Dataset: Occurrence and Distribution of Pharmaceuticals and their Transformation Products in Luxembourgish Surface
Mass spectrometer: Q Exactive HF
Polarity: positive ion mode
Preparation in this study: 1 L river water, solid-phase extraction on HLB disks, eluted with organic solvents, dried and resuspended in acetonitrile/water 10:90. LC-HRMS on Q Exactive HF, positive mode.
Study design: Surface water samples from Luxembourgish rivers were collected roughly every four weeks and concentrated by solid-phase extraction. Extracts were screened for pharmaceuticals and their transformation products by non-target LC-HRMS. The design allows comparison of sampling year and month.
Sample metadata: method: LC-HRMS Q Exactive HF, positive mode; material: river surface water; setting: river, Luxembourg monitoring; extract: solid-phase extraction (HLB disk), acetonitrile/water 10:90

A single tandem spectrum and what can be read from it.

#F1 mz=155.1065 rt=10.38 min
big peaks (> 20 %) at m/z 155.107 [precursor]; 137.096 [C9H13O+]; 109.101 [C8H13+]; 98.984; 95.086 [C7H11+]; 83.049 [C5H7O+]; 67.054 [C5H7+].
mid-size peaks (5–20 %) at m/z 127.112 [C8H15O+]; 127.075 [C7H11O2+]; 109.065 [C7H9O+].
Identity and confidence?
The ion is C9H15O2+. Confidence 0.99.
